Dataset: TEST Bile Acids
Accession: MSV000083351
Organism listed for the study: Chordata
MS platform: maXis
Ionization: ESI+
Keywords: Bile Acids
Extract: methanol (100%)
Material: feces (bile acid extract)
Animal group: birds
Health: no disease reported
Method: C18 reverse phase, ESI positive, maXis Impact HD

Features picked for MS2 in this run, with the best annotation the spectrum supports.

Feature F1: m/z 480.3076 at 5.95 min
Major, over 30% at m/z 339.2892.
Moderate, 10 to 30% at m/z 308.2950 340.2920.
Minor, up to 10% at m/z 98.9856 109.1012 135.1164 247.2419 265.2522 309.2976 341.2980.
lysophosphatidylethanolamine; LPE 18:1; C23H46NO7P; [M+H]+.
Peak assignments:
  339.2892 = C21H39O3+
  308.2950 = C20H38NO+
  265.2522 = C18H33O+
  135.1164 = C10H15+

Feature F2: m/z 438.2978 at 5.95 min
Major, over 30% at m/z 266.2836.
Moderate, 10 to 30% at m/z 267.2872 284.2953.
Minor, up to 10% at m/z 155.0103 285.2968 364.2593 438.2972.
[M+H]+ of LPE O-16:1, C21H44NO6P; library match, given at the level the spectrum supports. The chain is known only by its carbons and double bonds.
Peak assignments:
  438.2972 = C21H45NO6P+ (precursor)
  284.2953 = C18H38NO+
  266.2836 = C18H36N+
  155.0103 = C3H8O5P+

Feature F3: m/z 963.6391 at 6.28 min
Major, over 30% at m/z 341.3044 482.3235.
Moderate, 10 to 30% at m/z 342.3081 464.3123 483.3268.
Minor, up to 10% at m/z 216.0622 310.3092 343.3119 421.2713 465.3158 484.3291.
The ion is C46H97N2O14P2+. Likely class: Glycerophospholipids.
Peak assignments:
  482.3235 = C23H49NO7P+
  464.3123 = C23H47NO6P+
  421.2713 = C21H42O6P+
  341.3044 = C21H41O3+
  310.3092 = C20H40NO+
  216.0622 = C5H15NO6P+

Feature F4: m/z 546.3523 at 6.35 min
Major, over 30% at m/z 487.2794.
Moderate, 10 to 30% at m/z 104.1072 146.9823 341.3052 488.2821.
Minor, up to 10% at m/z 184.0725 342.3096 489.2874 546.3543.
C26H54NO7P, seen as [M+Na]+: LPC 18:0. The spectrum gives chain length, not branching or attachment site.
Peak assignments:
  546.3543 = C26H54NNaO7P+ (precursor)
  487.2794 = C23H45NaO7P+
  341.3052 = C21H41O3+
  146.9823 = C2H5NaO4P+
  104.1072 = C5H14NO+

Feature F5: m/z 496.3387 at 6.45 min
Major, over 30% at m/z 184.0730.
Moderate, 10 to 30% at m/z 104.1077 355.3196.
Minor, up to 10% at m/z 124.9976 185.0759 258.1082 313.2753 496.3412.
The ion is C24H51NO7P+. Likely class: Glycerophospholipids.
Peak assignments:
  496.3412 = C24H51NO7P+ (precursor)
  355.3196 = C22H43O3+
  184.0730 = C5H15NO4P+
  104.1077 = C5H14NO+

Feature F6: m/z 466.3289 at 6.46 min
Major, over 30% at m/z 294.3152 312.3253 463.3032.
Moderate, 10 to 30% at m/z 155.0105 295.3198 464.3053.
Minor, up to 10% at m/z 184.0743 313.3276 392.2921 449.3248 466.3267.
Ion C23H49NO6P+, likely [M+H]+ of C23H48NO6P; structure open. Likely class: Glycerophospholipids.
Peak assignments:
  466.3267 = C23H49NO6P+ (precursor)
  392.2921 = C20H43NO4P+
  312.3253 = C20H42NO+
  294.3152 = C20H40N+
  155.0105 = C3H8O5P+
Candidates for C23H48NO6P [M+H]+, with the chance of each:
  CCCCCCCCC=CCCCCCCCCNCCOP(=O)(O)OCC(O)CO (in silico) 0.09
  not listed 0.91

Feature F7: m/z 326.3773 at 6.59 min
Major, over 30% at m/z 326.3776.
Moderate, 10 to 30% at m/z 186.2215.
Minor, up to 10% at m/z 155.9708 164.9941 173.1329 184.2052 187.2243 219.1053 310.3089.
[M]+ of C22H48N: Didecyl-dimethylammonium, CCCCCCCCCC[N+](C)(C)CCCCCCCCCC, or an isomer much like it.
Peak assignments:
  326.3776 = C22H48N+ (precursor)
  186.2215 = C12H28N+
  184.2052 = C12H26N+
Candidates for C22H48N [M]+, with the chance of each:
  Didecyl-dimethylammonium, CCCCCCCCCC[N+](C)(C)CCCCCCCCCC 0.94
  not listed 0.06

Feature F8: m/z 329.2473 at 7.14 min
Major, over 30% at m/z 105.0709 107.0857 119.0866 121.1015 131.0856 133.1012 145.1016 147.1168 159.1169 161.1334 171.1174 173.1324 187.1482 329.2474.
The ion is C22H33O2+.
Peak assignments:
  329.2474 = C22H33O2+ (precursor)
  187.1482 = C14H19+
  173.1324 = C13H17+
  171.1174 = C13H15+
  159.1169 = C12H15+
  147.1168 = C11H15+
  145.1016 = C11H13+
  133.1012 = C10H13+
  131.0856 = C10H11+
  121.1015 = C9H13+
  107.0857 = C8H11+

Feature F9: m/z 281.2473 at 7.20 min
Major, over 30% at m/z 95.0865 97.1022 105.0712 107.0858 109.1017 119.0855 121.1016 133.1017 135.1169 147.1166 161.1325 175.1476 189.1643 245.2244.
The ion is C18H33O2+. Likely class: Fatty Acyls.
Peak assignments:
  147.1166 = C11H15+
  135.1169 = C10H15+
  133.1017 = C10H13+
  121.1016 = C9H13+
  119.0855 = C9H11+
  109.1017 = C8H13+
  107.0858 = C8H11+

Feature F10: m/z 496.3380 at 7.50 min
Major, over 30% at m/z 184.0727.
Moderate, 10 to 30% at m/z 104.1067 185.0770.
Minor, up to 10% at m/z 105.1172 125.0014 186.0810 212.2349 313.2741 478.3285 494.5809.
Lipid: LPC 16:0 (C24H50NO7P, [M+H]+). The spectrum gives chain length, not branching or attachment site.
Peak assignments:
  478.3285 = C24H49NO6P+
  313.2741 = C19H37O3+
  184.0727 = C5H15NO4P+
  104.1067 = C5H14NO+

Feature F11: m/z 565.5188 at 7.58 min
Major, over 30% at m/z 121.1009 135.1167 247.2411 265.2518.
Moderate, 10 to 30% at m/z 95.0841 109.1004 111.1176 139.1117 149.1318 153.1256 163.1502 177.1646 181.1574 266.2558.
The ion is C36H69O4+. Likely class: Fatty Acyls.
Peak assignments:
  265.2518 = C18H33O+
  247.2411 = C18H31+
  177.1646 = C13H21+
  149.1318 = C11H17+
  139.1117 = C9H15O+
  135.1167 = C10H15+
  121.1009 = C9H13+
  111.1176 = C8H15+
  109.1004 = C8H13+

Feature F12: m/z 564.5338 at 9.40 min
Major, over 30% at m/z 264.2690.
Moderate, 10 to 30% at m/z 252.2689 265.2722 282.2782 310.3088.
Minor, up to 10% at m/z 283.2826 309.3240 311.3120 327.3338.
Head-group and chain ions give ceramide: Cer 18:1;O2/18:1, C36H69NO3, [M+H]+.
Peak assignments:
  282.2782 = C18H36NO+
  264.2690 = C18H34N+
  252.2689 = C17H34N+

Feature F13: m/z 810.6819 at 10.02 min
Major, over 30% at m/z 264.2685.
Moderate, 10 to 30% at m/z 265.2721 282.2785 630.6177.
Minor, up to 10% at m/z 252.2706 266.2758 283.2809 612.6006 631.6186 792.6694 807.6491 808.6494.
Level 3: HexCer 18:1;O2/24:1 | C48H91NO8 | [M+H]+. Double-bond positions are not determined.
Peak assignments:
  792.6694 = C48H90NO7+
  630.6177 = C42H80NO2+
  282.2785 = C18H36NO+
  264.2685 = C18H34N+

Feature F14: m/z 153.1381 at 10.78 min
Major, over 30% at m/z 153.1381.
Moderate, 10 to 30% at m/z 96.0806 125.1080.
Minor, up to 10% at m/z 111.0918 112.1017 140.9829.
The ion is C9H17N2+.
Peak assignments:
  153.1381 = C9H17N2+ (precursor)
  125.1080 = C7H13N2+
  111.0918 = C6H11N2+
  96.0806 = C6H10N+

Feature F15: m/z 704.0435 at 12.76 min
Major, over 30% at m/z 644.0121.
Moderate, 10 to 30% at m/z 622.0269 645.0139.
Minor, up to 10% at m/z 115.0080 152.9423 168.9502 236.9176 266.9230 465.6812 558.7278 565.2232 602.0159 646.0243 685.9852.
C20H23FN5O18S2+ fits the precursor and fragments; [M+H]+ of C20H22FN5O18S2. Structure not assigned.
Peak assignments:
  646.0243 = C17H20N5O18S2+
  644.0121 = C19H19FN3O17S2+
